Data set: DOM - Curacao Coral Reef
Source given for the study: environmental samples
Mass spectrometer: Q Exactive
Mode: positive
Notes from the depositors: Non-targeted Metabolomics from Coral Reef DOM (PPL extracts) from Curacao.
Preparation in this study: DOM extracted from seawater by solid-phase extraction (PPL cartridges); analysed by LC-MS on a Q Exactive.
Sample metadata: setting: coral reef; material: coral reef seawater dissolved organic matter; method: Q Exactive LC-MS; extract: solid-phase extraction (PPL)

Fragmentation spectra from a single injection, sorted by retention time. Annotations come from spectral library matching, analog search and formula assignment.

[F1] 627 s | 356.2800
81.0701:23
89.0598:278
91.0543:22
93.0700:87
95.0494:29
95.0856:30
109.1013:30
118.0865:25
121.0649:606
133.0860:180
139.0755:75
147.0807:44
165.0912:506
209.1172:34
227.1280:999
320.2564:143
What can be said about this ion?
The ion is C20H38NO4+. Likely class: Benzene and substituted derivatives.
Peaks: m/z 93.0700 C7H9+; m/z 121.0649 C8H9O+; m/z 139.0755 C8H11O2+; m/z 147.0807 C10H11O+; m/z 165.0912 C10H13O2+ loss of C10H25NO2; m/z 227.1280 C12H19O4+ loss of C8H19N

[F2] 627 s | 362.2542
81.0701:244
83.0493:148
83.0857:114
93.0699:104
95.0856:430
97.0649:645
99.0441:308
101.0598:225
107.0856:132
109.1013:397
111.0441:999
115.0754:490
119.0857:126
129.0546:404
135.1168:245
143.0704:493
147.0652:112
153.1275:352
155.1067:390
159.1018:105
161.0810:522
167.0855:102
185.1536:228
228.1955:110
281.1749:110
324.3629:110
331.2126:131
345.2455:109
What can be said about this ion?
The ion is C18H36NO6+. Likely class: Fatty Acyls.
Peaks: m/z 81.0701 C6H9+; m/z 83.0493 C5H7O+; m/z 83.0857 C6H11+; m/z 93.0699 C7H9+; m/z 95.0856 C7H11+; m/z 97.0649 C6H9O+; m/z 99.0441 C5H7O2+; m/z 101.0598 C5H9O2+; m/z 107.0856 C8H11+; m/z 109.1013 C8H13+; m/z 111.0441 C6H7O2+; m/z 115.0754 C6H11O2+; m/z 119.0857 C9H11+; m/z 129.0546 C6H9O3+; m/z 135.1168 C10H15+; m/z 143.0704 C7H11O3+; m/z 147.0652 C6H11O4+; m/z 153.1275 C10H17O+; m/z 155.1067 C9H15O2+; m/z 159.1018 C8H15O3+; m/z 161.0810 C7H13O4+; m/z 167.0855 C13H11+ loss of C5H25NO6; m/z 185.1536 C11H21O2+ loss of C7H15NO4; m/z 228.1955 C13H26NO2+ loss of C5H10O4; m/z 281.1749 C16H25O4+ loss of C2H11NO2; m/z 331.2126 C17H31O6+ loss of CH5N

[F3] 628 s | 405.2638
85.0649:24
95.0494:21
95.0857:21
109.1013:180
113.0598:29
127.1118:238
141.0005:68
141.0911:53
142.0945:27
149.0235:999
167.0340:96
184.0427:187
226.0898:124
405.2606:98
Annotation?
Ion C24H37O5+, likely [M+H]+ of C24H36O5; structure open. Likely class: Benzene and substituted derivatives.
Peaks: m/z 109.1013 C8H13+; m/z 127.1118 C8H15O+; m/z 141.0911 C8H13O2+; m/z 149.0235 C8H5O3+; m/z 167.0340 C8H7O4+; m/z 405.2606 C24H37O5+ precursor
Structure candidates for C24H36O5 [M+H]+, most likely first: 2-O-octanoyl 1-O-octyl benzene-1,2-dicarboxylate, CCCCCCCCOC(=O)c1ccccc1C(=O)OC(=O)CCCCCCC, p=0.07; CCCCC(CC)COC(=O)c1ccccc1C(=O)OCC(CC)CCC(C)=O (in silico), p=0.05; CCCCCCCCOC(=O)c1ccccc1C(=O)OCCCCCCCC=O (in silico), p=0.03; not listed, p=0.85

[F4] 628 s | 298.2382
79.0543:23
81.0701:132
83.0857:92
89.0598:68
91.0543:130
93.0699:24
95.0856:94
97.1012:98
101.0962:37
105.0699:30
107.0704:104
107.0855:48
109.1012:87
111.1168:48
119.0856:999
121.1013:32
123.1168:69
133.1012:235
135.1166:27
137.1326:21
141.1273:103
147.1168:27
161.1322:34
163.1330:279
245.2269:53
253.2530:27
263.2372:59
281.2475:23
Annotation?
The ion is C17H32NO3+.
Peaks: m/z 81.0701 C6H9+; m/z 83.0857 C6H11+; m/z 91.0543 C7H7+; m/z 95.0856 C7H11+; m/z 97.1012 C7H13+; m/z 107.0704 C4H11O3+ loss of C13H21N; m/z 107.0855 C8H11+ loss of C9H21NO3; m/z 109.1012 C8H13+ loss of C9H19NO3; m/z 111.1168 C8H15+ loss of C9H17NO3; m/z 119.0856 C9H11+ loss of C8H21NO3; m/z 123.1168 C9H15+ loss of C8H17NO3; m/z 133.1012 C10H13+ loss of C7H19NO3; m/z 141.1273 C9H17O+ loss of C8H15NO2; m/z 163.1330 C8H19O3+ loss of C9H13N

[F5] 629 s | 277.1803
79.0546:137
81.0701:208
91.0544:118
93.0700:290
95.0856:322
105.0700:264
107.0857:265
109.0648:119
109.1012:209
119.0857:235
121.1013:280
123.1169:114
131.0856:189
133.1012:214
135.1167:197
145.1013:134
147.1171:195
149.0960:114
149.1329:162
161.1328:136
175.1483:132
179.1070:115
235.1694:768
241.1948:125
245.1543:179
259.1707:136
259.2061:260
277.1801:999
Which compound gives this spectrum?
The ion is C17H25O3+.
Peaks: m/z 79.0546 C6H7+ loss of C11H18O3; m/z 81.0701 C6H9+ loss of C11H16O3; m/z 91.0544 C7H7+ loss of C10H18O3; m/z 93.0700 C7H9+ loss of C10H16O3; m/z 95.0856 C7H11+ loss of C10H14O3; m/z 105.0700 C8H9+ loss of C9H16O3; m/z 107.0857 C8H11+ loss of C9H14O3; m/z 109.0648 C7H9O+ loss of C10H16O2; m/z 109.1012 C8H13+ loss of C9H12O3; m/z 119.0857 C9H11+ loss of C8H14O3; m/z 121.1013 C9H13+ loss of C8H12O3; m/z 123.1169 C9H15+ loss of C8H10O3; m/z 131.0856 C10H11+ loss of C7H14O3; m/z 133.1012 C10H13+ loss of C7H12O3; m/z 135.1167 C10H15+ loss of C7H10O3; m/z 145.1013 C11H13+ loss of C6H12O3; m/z 147.1171 C11H15+ loss of C6H10O3; m/z 149.0960 C10H13O+ loss of C7H12O2; m/z 149.1329 C11H17+ loss of C6H8O3; m/z 161.1328 C12H17+ loss of C5H8O3; m/z 175.1483 C13H19+ loss of C4H6O3; m/z 179.1070 C11H15O2+ loss of C6H10O; m/z 235.1694 C15H23O2+ loss of C2H2O; m/z 245.1543 C16H21O2+ loss of CH4O; m/z 277.1801 C17H25O3+ precursor

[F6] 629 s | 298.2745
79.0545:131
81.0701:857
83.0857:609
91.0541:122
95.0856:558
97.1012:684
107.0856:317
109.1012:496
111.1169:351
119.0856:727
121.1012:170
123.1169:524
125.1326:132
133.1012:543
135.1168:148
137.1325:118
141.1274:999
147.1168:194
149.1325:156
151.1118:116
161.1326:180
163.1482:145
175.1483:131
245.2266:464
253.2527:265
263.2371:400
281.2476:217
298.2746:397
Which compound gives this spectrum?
The ion is C18H36NO2+. Likely class: Fatty Acyls.
Peaks: m/z 79.0545 C6H7+; m/z 81.0701 C6H9+; m/z 83.0857 C6H11+; m/z 91.0541 C7H7+; m/z 95.0856 C7H11+; m/z 97.1012 C7H13+; m/z 107.0856 C8H11+ loss of C10H25NO2; m/z 109.1012 C8H13+ loss of C10H23NO2; m/z 111.1169 C8H15+ loss of C10H21NO2; m/z 119.0856 C9H11+ loss of C9H25NO2; m/z 121.1012 C9H13+ loss of C9H23NO2; m/z 123.1169 C9H15+ loss of C9H21NO2; m/z 125.1326 C9H17+ loss of C9H19NO2; m/z 133.1012 C10H13+ loss of C8H23NO2; m/z 135.1168 C10H15+ loss of C8H21NO2; m/z 137.1325 C10H17+ loss of C8H19NO2; m/z 141.1274 C9H17O+ loss of C9H19NO; m/z 147.1168 C11H15+ loss of C7H21NO2; m/z 149.1325 C11H17+ loss of C7H19NO2; m/z 151.1118 C10H15O+ loss of C8H21NO; m/z 161.1326 C12H17+ loss of C6H19NO2; m/z 163.1482 C12H19+ loss of C6H17NO2; m/z 245.2266 C18H29+ loss of 2 H2O + NH3; m/z 253.2527 C17H33O+ loss of CH3NO; m/z 263.2371 C18H31O+ loss of H2O + NH3; m/z 281.2476 C18H33O2+ loss of NH3; m/z 298.2746 C18H36NO2+ precursor

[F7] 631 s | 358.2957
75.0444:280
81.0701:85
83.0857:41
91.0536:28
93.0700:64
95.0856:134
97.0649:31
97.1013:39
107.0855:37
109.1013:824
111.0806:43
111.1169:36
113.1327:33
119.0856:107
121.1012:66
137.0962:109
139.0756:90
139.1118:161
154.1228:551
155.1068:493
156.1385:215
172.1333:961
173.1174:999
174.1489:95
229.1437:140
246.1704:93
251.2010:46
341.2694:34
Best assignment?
The ion is C20H40NO4+.
Peaks: m/z 75.0444 C3H7O2+; m/z 81.0701 C6H9+; m/z 83.0857 C6H11+; m/z 93.0700 C7H9+; m/z 95.0856 C7H11+; m/z 109.1013 C8H13+; m/z 111.0806 C7H11O+; m/z 119.0856 C9H11+; m/z 121.1012 C9H13+; m/z 137.0962 C9H13O+; m/z 139.0756 C8H11O2+; m/z 139.1118 C9H15O+; m/z 154.1228 C9H16NO+; m/z 155.1068 C9H15O2+; m/z 156.1385 C9H18NO+; m/z 172.1333 C9H18NO2+ loss of C11H22O2; m/z 173.1174 C9H17O3+ loss of C11H23NO; m/z 174.1489 C9H20NO2+ loss of C11H20O2; m/z 229.1437 C12H21O4+ loss of C8H19N; m/z 246.1704 C12H24NO4+ loss of C8H16

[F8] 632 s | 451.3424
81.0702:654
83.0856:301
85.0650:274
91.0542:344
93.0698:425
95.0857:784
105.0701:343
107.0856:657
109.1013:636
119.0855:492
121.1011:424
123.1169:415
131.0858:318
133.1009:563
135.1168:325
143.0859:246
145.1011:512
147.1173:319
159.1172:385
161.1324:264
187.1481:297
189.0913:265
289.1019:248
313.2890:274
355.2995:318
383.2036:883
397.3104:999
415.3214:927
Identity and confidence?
The ion is C27H47O5+.
Peaks: m/z 81.0702 C6H9+; m/z 83.0856 C6H11+; m/z 85.0650 C5H9O+; m/z 91.0542 C7H7+; m/z 93.0698 C7H9+; m/z 95.0857 C7H11+; m/z 105.0701 C8H9+; m/z 107.0856 C8H11+; m/z 109.1013 C8H13+; m/z 119.0855 C9H11+; m/z 121.1011 C9H13+; m/z 123.1169 C9H15+; m/z 131.0858 C10H11+; m/z 133.1009 C10H13+; m/z 135.1168 C10H15+; m/z 143.0859 C11H11+; m/z 145.1011 C11H13+; m/z 147.1173 C11H15+; m/z 159.1172 C12H15+; m/z 161.1324 C12H17+; m/z 187.1481 C14H19+; m/z 189.0913 C12H13O2+; m/z 313.2890 C23H37+ loss of C4H10O5; m/z 355.2995 C25H39O+ loss of C2H8O4; m/z 397.3104 C27H41O2+ loss of 3 H2O; m/z 415.3214 C27H43O3+ loss of 2 H2O

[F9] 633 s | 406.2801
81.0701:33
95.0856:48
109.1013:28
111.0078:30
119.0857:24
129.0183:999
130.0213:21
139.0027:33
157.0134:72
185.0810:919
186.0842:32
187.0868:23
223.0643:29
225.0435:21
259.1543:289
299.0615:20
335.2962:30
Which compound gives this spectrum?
Ion C20H40NO7+, likely [M+NH4]+ of C20H36O7; structure open. Likely class: Carboxylic acids and derivatives.
Peaks: m/z 95.0856 C7H11+; m/z 129.0183 C5H5O4+; m/z 157.0134 C6H5O5+; m/z 185.0810 C9H13O4+; m/z 259.1543 C13H23O5+ loss of C7H17NO2
Structure candidates for C20H36O7 [M+NH4]+, most likely first: CCCCCCOC(=O)C(O)(CC(=O)OCCCC)CC(=O)OCCCC, p=0.28; CCCCCCOC(=O)CC(O)(CC(=O)OCCCC)C(=O)OCCCC (in silico), p=0.15; tributyl 2-ethoxypropane-1,2,3-tricarboxylate, CCCCOC(=O)CC(CC(=O)OCCCC)(OCC)C(=O)OCCCC, p=0.04; not listed, p=0.53

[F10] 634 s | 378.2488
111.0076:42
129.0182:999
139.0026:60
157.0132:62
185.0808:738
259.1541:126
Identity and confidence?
Putatively Tributyl citrate (C18H32O7, [M+NH4]+): C(CCC)OC(=O)C(O)(CC(=O)OCCCC)CC(=O)OCCCC. Compound class: Carboxylic acids and derivatives.
Peaks: m/z 111.0076 C5H3O3+; m/z 129.0182 C5H5O4+; m/z 157.0132 C6H5O5+; m/z 185.0808 C9H13O4+ loss of C9H23NO3; m/z 259.1541 C13H23O5+ loss of C5H13NO2

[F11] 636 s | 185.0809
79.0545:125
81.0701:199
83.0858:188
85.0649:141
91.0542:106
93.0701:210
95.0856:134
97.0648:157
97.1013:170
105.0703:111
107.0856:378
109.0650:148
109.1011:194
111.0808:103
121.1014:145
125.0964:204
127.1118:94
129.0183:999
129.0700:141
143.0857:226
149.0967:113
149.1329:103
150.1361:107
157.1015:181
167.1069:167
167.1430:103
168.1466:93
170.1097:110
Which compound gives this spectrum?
The ion is C9H13O4+. May be an in-source fragment.
Peaks: m/z 79.0545 C6H7+ loss of C3H6O4; m/z 81.0701 C6H9+ loss of C3H4O4; m/z 83.0858 C6H11+ loss of C3H2O4; m/z 85.0649 C5H9O+ loss of C4H4O3; m/z 91.0542 C7H7+ loss of C2H6O4; m/z 93.0701 C7H9+ loss of C2H4O4; m/z 95.0856 C7H11+ loss of C2H2O4; m/z 97.0648 C6H9O+ loss of C3H4O3; m/z 97.1013 C7H13+ loss of C2O4; m/z 105.0703 C8H9+ loss of CH4O4; m/z 107.0856 C8H11+ loss of CH2O4; m/z 109.0650 C7H9O+ loss of C2H4O3; m/z 111.0808 C7H11O+ loss of C2H2O3; m/z 129.0183 C5H5O4+ loss of C4H8

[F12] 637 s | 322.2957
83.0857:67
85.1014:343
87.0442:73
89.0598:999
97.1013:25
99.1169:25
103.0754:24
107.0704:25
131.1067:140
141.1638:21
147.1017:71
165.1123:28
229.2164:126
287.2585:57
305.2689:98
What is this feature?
Ion C17H40NO4+, likely [M+NH4]+ of C17H36O4; structure open. Likely class: Organooxygen compounds.
Peaks: m/z 83.0857 C6H11+; m/z 85.1014 C6H13+; m/z 87.0442 C4H7O2+; m/z 131.1067 C7H15O2+ loss of C10H25NO2; m/z 147.1017 C7H15O3+ loss of C10H25NO; m/z 229.2164 C14H29O2+ loss of C3H11NO2; m/z 287.2585 C17H35O3+ loss of H2O + NH3; m/z 305.2689 C17H37O4+ loss of NH3
Structure candidates for C17H36O4 [M+NH4]+, most likely first: CCCCCCCCCCOCCOCCOCC(C)O (in silico), p=0.16; not listed, p=0.84

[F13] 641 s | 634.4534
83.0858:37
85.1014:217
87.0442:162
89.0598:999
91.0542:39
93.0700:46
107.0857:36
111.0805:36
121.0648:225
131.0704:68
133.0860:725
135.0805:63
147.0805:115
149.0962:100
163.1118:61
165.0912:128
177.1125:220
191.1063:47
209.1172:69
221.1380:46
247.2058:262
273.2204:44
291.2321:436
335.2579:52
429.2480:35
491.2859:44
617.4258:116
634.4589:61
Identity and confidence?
Neutral formula C33H60O10 ([M+NH4]+); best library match Nonoxynol-9, SMILES C(COCCOCCOCCOCCOCCOCCOc1ccc(CCCCCCCCC)cc1)OCCOCCO. (Phenol ethers).
Peaks: m/z 85.1014 C6H13+ (piece *CCCCCC); m/z 87.0442 C4H7O2+; m/z 89.0598 C4H9O2+ (piece *CCOCCO); m/z 91.0542 C7H7+ benzyl/tropylium; m/z 93.0700 C7H9+; m/z 121.0648 C8H9O+; m/z 131.0704 C6H11O3+; m/z 133.0860 C6H13O3+ (piece *CCOCCOCCO); m/z 135.0805 C9H11O+; m/z 147.0805 C10H11O+; m/z 149.0962 C10H13O+; m/z 163.1118 C11H15O+; m/z 165.0912 C10H13O2+; m/z 177.1125 C8H17O4+ (piece *CCOCCOCCOCCO); m/z 191.1063 C12H15O2+; m/z 209.1172 C12H17O3+; m/z 221.1380 C10H21O5+ (piece *CCOCCOCCOCCOCCO); m/z 247.2058 C17H27O+ (piece *CCOc1ccc(CCCCCCCCC)cc1); m/z 291.2321 C19H31O2+ (piece *CCOCCOc1ccc(CCCCCCCCC)cc1); m/z 335.2579 C21H35O3+ (piece *CCOCCOCCOc1ccc(CCCCCCCCC)cc1); m/z 491.2859 C24H43O10+ (piece *c1ccc(OCCOCCOCCOCCOCCOCCOCCOCCOCCO)cc1); m/z 617.4258 C33H61O10+ loss of NH3; m/z 634.4589 C33H64NO10+ precursor

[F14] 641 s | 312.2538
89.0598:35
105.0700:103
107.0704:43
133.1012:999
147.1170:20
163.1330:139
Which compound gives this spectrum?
Ion C18H34NO3+, likely [M+NH4]+ of C18H30O3; structure open.
Peaks: m/z 105.0700 C8H9+; m/z 107.0704 C4H11O3+; m/z 133.1012 C10H13+ loss of C8H21NO3; m/z 163.1330 C8H19O3+ loss of C10H15N

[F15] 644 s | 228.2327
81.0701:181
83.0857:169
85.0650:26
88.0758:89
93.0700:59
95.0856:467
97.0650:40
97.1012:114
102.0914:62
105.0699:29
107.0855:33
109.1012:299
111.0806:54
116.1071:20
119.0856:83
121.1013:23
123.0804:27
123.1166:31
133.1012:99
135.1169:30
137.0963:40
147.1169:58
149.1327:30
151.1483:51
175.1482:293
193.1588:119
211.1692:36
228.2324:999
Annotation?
Ion C14H30NO+, likely [M+H]+ of C14H29NO; structure open.
Peaks: m/z 81.0701 C6H9+ loss of C8H21NO; m/z 83.0857 C6H11+ loss of C8H19NO; m/z 85.0650 C5H9O+ loss of C9H21N; m/z 88.0758 C4H10NO+ loss of C10H20; m/z 93.0700 C7H9+ loss of C7H21NO; m/z 95.0856 C7H11+ loss of C7H19NO; m/z 97.0650 C6H9O+ loss of C8H21N; m/z 97.1012 C7H13+ loss of C7H17NO; m/z 102.0914 C5H12NO+ loss of C9H18; m/z 107.0855 C8H11+ loss of C6H19NO; m/z 109.1012 C8H13+ loss of C6H17NO; m/z 111.0806 C7H11O+ loss of C7H19N; m/z 116.1071 C6H14NO+ loss of C8H16; m/z 121.1013 C9H13+ loss of C5H17NO; m/z 123.1166 C9H15+ loss of C5H15NO; m/z 151.1483 C11H19+ loss of C3H11NO; m/z 228.2324 C14H30NO+ precursor
Structure candidates for C14H29NO [M+H]+, most likely first: 2-aminotetradec-3-en-1-ol, CCCCCCCCCCC=CC(N)CO, p=0.27; not listed, p=0.73

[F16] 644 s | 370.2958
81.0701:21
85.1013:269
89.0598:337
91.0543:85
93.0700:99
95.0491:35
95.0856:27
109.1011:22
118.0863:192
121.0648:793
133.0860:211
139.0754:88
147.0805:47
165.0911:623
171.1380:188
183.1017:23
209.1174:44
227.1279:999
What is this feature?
The ion is C21H40NO4+. Likely class: Phenol ethers.
Peaks: m/z 85.1013 C6H13+; m/z 91.0543 C7H7+; m/z 93.0700 C7H9+; m/z 121.0648 C8H9O+; m/z 139.0754 C8H11O2+; m/z 147.0805 C10H11O+; m/z 165.0911 C10H13O2+; m/z 171.1380 C10H19O2+ loss of C11H21NO2; m/z 227.1279 C12H19O4+ loss of C9H21N

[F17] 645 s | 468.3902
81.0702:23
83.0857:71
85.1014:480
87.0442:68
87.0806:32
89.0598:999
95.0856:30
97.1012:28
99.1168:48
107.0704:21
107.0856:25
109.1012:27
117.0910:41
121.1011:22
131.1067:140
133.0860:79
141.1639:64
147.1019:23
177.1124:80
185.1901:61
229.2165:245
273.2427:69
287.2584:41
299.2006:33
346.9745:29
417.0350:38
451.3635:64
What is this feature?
Ion C24H54NO7+, likely [M+NH4]+ of C24H50O7; structure open. Likely class: Organooxygen compounds.
Peaks: m/z 83.0857 C6H11+; m/z 85.1014 C6H13+; m/z 87.0442 C4H7O2+; m/z 99.1168 C7H15+; m/z 117.0910 C6H13O2+; m/z 131.1067 C7H15O2+; m/z 141.1639 C10H21+; m/z 185.1901 C12H25O+; m/z 229.2165 C14H29O2+; m/z 451.3635 C24H51O7+ loss of NH3

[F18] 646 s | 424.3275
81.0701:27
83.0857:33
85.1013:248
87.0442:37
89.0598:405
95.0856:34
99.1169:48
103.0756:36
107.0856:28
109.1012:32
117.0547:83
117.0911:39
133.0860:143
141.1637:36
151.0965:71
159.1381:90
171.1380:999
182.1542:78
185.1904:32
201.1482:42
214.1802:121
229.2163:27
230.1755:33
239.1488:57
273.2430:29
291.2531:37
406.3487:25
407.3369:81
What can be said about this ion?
Ion C21H46NO7+, likely [M+NH4]+ of C21H42O7; structure open.
Peaks: m/z 85.1013 C6H13+; m/z 89.0598 C4H9O2+; m/z 99.1169 C7H15+; m/z 117.0547 C5H9O3+; m/z 133.0860 C6H13O3+; m/z 151.0965 C6H15O4+; m/z 159.1381 C9H19O2+; m/z 171.1380 C10H19O2+; m/z 182.1542 C11H20NO+; m/z 201.1482 C11H21O3+; m/z 214.1802 C12H24NO2+; m/z 239.1488 C10H23O6+ loss of C11H23NO

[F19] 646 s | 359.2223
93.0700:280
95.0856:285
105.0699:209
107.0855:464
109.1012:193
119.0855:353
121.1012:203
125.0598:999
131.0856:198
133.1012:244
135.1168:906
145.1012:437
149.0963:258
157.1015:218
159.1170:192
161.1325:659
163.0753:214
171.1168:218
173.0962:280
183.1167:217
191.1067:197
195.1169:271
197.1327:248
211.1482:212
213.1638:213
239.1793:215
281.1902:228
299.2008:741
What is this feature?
The ion is C22H31O4+.
Peaks: m/z 93.0700 C7H9+; m/z 95.0856 C7H11+; m/z 105.0699 C8H9+; m/z 107.0855 C8H11+; m/z 109.1012 C8H13+; m/z 119.0855 C9H11+; m/z 121.1012 C9H13+; m/z 125.0598 C7H9O2+; m/z 131.0856 C10H11+; m/z 133.1012 C10H13+; m/z 135.1168 C10H15+; m/z 145.1012 C11H13+; m/z 149.0963 C10H13O+; m/z 157.1015 C12H13+; m/z 159.1170 C12H15+; m/z 161.1325 C12H17+ loss of C10H14O4; m/z 163.0753 C10H11O2+ loss of C12H20O2; m/z 171.1168 C13H15+ loss of C9H16O4; m/z 173.0962 C12H13O+ loss of C10H18O3; m/z 183.1167 C14H15+ loss of C8H16O4; m/z 191.1067 C12H15O2+ loss of C10H16O2; m/z 195.1169 C15H15+ loss of C7H16O4; m/z 197.1327 C15H17+ loss of C7H14O4; m/z 211.1482 C16H19+ loss of C6H12O4; m/z 213.1638 C16H21+ loss of C6H10O4; m/z 239.1793 C18H23+ loss of C4H8O4; m/z 281.1902 C20H25O+ loss of C2H6O3; m/z 299.2008 C20H27O2+ loss of C2H4O2

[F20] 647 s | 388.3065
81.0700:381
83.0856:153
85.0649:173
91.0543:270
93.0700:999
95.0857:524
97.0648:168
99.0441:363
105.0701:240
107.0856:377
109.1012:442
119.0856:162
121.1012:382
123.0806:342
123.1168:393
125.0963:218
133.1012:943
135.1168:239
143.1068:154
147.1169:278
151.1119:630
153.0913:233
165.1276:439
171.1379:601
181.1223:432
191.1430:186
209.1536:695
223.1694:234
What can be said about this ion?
Ion C21H42NO5+, likely [M+NH4]+ of C21H38O5; structure open.
Peaks: m/z 81.0700 C6H9+; m/z 83.0856 C6H11+; m/z 85.0649 C5H9O+; m/z 91.0543 C7H7+; m/z 93.0700 C7H9+; m/z 95.0857 C7H11+; m/z 97.0648 C6H9O+; m/z 99.0441 C5H7O2+; m/z 105.0701 C8H9+; m/z 107.0856 C8H11+; m/z 109.1012 C8H13+; m/z 119.0856 C9H11+; m/z 121.1012 C9H13+; m/z 123.0806 C8H11O+; m/z 123.1168 C9H15+; m/z 125.0963 C8H13O+; m/z 133.1012 C10H13+; m/z 135.1168 C10H15+; m/z 143.1068 C8H15O2+; m/z 147.1169 C11H15+; m/z 151.1119 C10H15O+; m/z 153.0913 C9H13O2+; m/z 165.1276 C11H17O+; m/z 171.1379 C10H19O2+; m/z 181.1223 C11H17O2+; m/z 191.1430 C13H19O+ loss of C8H23NO4; m/z 209.1536 C13H21O2+ loss of C8H21NO3

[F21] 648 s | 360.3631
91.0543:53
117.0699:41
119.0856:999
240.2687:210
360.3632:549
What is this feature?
The ion is C25H46N+. Likely class: Benzene and substituted derivatives.
Peaks: m/z 91.0543 C7H7+; m/z 117.0699 C9H9+; m/z 119.0856 C9H11+; m/z 240.2687 C16H34N+ loss of C9H12; m/z 360.3632 C25H46N+ precursor

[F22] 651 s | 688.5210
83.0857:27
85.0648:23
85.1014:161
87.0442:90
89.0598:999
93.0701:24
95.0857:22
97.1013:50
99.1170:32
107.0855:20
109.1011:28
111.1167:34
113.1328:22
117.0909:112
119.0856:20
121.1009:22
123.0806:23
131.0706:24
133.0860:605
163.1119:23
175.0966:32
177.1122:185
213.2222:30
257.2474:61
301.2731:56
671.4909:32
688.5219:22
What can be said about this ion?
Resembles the [M+NH4]+ spectrum of Polidocanol (CCCCCCCCCCCCOCCOCCOCCOCCOCCOCCOCCOCCOCCO, m/z 600.4681); the precursor differs by +C4H8O2. (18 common, 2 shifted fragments) Formula C34H70O12, [M+NH4]+. The link is tentative.
Peaks: m/z 83.0857 C6H11+; m/z 85.1014 C6H13+; m/z 87.0442 C4H7O2+; m/z 89.0598 C4H9O2+; m/z 97.1013 C7H13+; m/z 99.1170 C7H15+; m/z 111.1167 C8H15+; m/z 113.1328 C8H17+; m/z 117.0909 C6H13O2+; m/z 131.0706 C6H11O3+; m/z 133.0860 C6H13O3+; m/z 175.0966 C8H15O4+; m/z 177.1122 C8H17O4+; m/z 213.2222 C14H29O+; m/z 257.2474 C16H33O2+; m/z 301.2731 C18H37O3+; m/z 688.5219 C34H74NO12+ precursor
